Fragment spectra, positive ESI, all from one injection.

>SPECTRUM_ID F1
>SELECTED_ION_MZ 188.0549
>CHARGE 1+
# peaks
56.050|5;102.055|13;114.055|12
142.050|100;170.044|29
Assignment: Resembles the [M+H]+ spectrum of a known compound (CC(NC(C(=O)O)C(C)O)C(=O)O, m/z 192.0866); the precursor differs by -H4. So [M+H]+ of C7H9NO5. Suggests four fewer hydrogens (two more double bonds or rings). The link is tentative. Observed at 85 s.
Annotated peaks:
56.050 C3H6N+ loss of C4H4O5
102.055 C4H8NO2+ loss of C3H2O3
114.055 C5H8NO2+ loss of C2H2O3
142.050 C6H8NO3+ loss of CH2O2
170.044 C7H8NO4+ loss of H2O

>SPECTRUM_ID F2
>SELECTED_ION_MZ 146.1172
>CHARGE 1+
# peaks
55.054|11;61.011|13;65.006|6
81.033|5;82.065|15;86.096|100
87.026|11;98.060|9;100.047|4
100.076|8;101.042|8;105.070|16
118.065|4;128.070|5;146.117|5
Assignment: Composition C7H16NO2+; not identified further. Likely class: Carboxylic acids and derivatives. (p = 1.00). Observed at 181 s.
Annotated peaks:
55.054 C4H7+ loss of C3H9NO2
82.065 C5H8N+ loss of C2H8O2
86.096 C5H12N+ loss of C2H4O2
98.060 C5H8NO+ loss of C2H8O
100.076 C5H10NO+ loss of C2H6O
146.117 C7H16NO2+ (precursor)

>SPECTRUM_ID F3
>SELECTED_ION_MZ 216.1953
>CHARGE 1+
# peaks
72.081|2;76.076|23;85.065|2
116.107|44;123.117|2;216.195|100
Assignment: Composition C12H26NO2+; not identified further. (p = 1.00). Observed at 115 s.
Annotated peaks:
72.081 C4H10N+ loss of C8H16O2
76.076 C3H10NO+ loss of C9H16O
85.065 C5H9O+ loss of C7H17NO
116.107 C6H14NO+ loss of C6H12O
123.117 C9H15+ loss of C3H11NO2
216.195 C12H26NO2+ (precursor)

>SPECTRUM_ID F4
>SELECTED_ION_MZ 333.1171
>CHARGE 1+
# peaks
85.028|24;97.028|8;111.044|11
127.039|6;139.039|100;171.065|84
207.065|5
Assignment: Likely formula C14H20O9 ([M+H]+, ion C14H21O9+). Likely class: Organooxygen compounds. (p = 0.99). Observed at 163 s.
Possible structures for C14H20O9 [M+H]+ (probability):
7% Koaburaside, COc1cc(OC2OC(CO)C(O)C(O)C2O)cc(OC)c1O
3% Leonuriside A, COc1cc(O)cc(OC)c1OC1OC(CO)C(O)C(O)C1O
90% other
Annotated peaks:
85.028 C4H5O2+
97.028 C5H5O2+
111.044 C6H7O2+
127.039 C6H7O3+
139.039 C7H7O3+ loss of C7H14O6
171.065 C8H11O4+ loss of C6H10O5
207.065 C11H11O4+ loss of C3H10O5

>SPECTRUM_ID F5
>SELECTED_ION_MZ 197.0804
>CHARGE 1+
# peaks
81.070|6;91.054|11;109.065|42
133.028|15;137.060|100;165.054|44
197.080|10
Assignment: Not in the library, but it fragments like 2,6-Dimethoxy-4-methylphenol (COc1cc(C)cc(OC)c1O) offset by +27.9949 = +CO. So [M+H]+ of C10H12O4. The scaffold is a hypothesis. Observed at 93 s.
Annotated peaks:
81.070 C6H9+ loss of C4H4O4
91.054 C7H7+ loss of C3H6O4
109.065 C7H9O+ loss of C3H4O3
137.060 C8H9O2+ loss of C2H4O2
165.054 C9H9O3+ loss of CH4O
197.080 C10H13O4+ (precursor)

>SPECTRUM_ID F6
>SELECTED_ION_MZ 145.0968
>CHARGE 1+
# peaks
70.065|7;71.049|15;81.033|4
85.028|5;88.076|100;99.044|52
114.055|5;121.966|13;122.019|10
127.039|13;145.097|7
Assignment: Likely formula C6H12N2O2 ([M+H]+, ion C6H13N2O2+). (p = 0.99). Observed at 123 s.
Possible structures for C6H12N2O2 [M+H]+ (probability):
47% N-methylmorpholine-4-carboxamide, CNC(=O)N1CCOCC1
53% other
Annotated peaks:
70.065 C4H8N+ loss of C2H5NO2
71.049 C4H7O+ loss of C2H6N2O
81.033 C5H5O+ loss of CH8N2O
85.028 C4H5O2+ loss of C2H8N2
88.076 C4H10NO+ loss of C2H3NO
99.044 C5H7O2+ loss of CH6N2
114.055 C5H8NO2+ loss of CH5N
145.097 C6H13N2O2+ (precursor)

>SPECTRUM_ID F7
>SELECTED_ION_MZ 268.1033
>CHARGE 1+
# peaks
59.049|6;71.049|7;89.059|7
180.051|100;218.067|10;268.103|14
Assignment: Likely formula C10H13N5O4 ([M+H]+, ion C10H14N5O4+). (p = 0.95). Observed at 165 s.
Annotated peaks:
59.049 C3H7O+
71.049 C4H7O+ loss of C6H7N5O3
89.059 C4H9O2+ loss of C6H5N5O2
180.051 C6H6N5O2+ loss of C4H8O2
218.067 C9H8N5O2+ loss of CH6O2
268.103 C10H14N5O4+ (precursor)

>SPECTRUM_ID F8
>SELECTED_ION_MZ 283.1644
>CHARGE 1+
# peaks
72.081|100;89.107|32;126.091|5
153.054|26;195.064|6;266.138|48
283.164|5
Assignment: Likely formula C14H22N2O4 ([M+H]+, ion C14H23N2O4+). (p = 1.00). Observed at 170 s.
Annotated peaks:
72.081 C4H10N+
89.107 C4H13N2+ loss of C10H10O4
126.091 C7H12NO+ loss of C7H11NO3
153.054 C8H9O3+ loss of C6H14N2O
195.064 C10H11O4+ loss of C4H12N2
266.138 C14H20NO4+ loss of NH3
283.164 C14H23N2O4+ (precursor)

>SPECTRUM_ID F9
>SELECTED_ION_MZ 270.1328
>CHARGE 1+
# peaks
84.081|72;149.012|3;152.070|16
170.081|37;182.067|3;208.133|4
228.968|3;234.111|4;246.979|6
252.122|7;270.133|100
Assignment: Composition C13H20NO5+; not identified further. (p = 0.93). Observed at 151 s.
Annotated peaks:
84.081 C5H10N+ loss of C8H10O5
152.070 C8H10NO2+ loss of C5H10O3
170.081 C8H12NO3+ loss of C5H8O2
208.133 C12H18NO2+ loss of CH2O3
234.111 C13H16NO3+ loss of 2 H2O
252.122 C13H18NO4+ loss of H2O
270.133 C13H20NO5+ (precursor)

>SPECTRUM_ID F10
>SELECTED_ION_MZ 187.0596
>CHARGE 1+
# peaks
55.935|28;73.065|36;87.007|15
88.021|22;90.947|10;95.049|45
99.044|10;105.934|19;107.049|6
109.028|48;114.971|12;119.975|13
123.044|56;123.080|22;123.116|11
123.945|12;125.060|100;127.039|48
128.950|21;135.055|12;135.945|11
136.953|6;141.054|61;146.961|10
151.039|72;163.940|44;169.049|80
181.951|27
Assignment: Likely formula C8H10O5 ([M+H]+, ion C8H11O5+). (p = 0.83). Observed at 176 s.
Annotated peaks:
73.065 C4H9O+ loss of C4H2O4
87.007 C3H3O3+ loss of C5H8O2
95.049 C6H7O+ loss of C2H4O4
99.044 C5H7O2+ loss of C3H4O3
107.049 C7H7O+ loss of CH4O4
109.028 C6H5O2+ loss of C2H6O3
123.044 C7H7O2+ loss of CH2O2 + H2O
125.060 C7H9O2+ loss of CH2O3
127.039 C6H7O3+ loss of C2H4O2
141.054 C7H9O3+ loss of CH2O2
151.039 C8H7O3+ loss of 2 H2O
169.049 C8H9O4+ loss of H2O

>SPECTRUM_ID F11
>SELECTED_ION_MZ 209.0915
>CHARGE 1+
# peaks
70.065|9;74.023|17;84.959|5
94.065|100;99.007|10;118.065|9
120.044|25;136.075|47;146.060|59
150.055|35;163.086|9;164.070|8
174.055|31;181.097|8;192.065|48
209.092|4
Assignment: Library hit: Kynurenine; C10H12N2O3; [M+H]+; Nc1ccccc1C(=O)CC(N)C(=O)O. Stereochemistry is not determined. Belongs to Organooxygen compounds. Observed at 135 s.
Annotated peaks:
74.023 C2H4NO2+ loss of C8H9NO
94.065 C6H8N+ from *c1ccccc1N
99.007 C4H3O3+ loss of C6H10N2
118.065 C8H8N+ loss of C2H5NO3
120.044 C7H6NO+ from *C(=O)c1ccccc1N
136.075 C8H10NO+ from *CC(=O)c1ccccc1N
146.060 C9H8NO+ loss of CH5NO2
150.055 C8H8NO2+ loss of C2H5NO
163.086 C9H11N2O+ loss of CH2O2
164.070 C9H10NO2+ loss of CH3NO
174.055 C10H8NO2+ loss of H2O + NH3
192.065 C10H10NO3+ loss of NH3
209.092 C10H13N2O3+ (precursor)

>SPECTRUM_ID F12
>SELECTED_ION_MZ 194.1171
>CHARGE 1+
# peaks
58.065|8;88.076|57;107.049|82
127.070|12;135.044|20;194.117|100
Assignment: Composition C11H16NO2+; not identified further. (p = 0.98). Observed at 138 s.
Possible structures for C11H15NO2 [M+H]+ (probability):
16% 3-(4-hydroxyphenyl)-N,N-dimethylpropanamide, CN(C)C(=O)CCc1ccc(O)cc1
6% 2-(morpholin-4-ylmethyl)phenol, Oc1ccccc1CN1CCOCC1
4% N-[(2-hydroxyphenyl)methyl]butanamide, CCCC(=O)NCc1ccccc1O
3% N-[(2-hydroxyphenyl)methyl]-2-methylpropanamide, CC(C)C(=O)NCc1ccccc1O
71% other
Annotated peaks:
58.065 C3H8N+ loss of C8H8O2
88.076 C4H10NO+ loss of C7H6O
107.049 C7H7O+ loss of C4H9NO
135.044 C8H7O2+ loss of C3H9N
194.117 C11H16NO2+ (precursor)

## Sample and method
Organism or sample type: Nicotiana benthamiana
Mass spectrometer: Q Exactive
Preparation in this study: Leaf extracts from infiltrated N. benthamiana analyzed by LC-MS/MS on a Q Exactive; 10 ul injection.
Material: leaf
Genotype: expressing PmCHS
Treatment: no labeled substrate
Data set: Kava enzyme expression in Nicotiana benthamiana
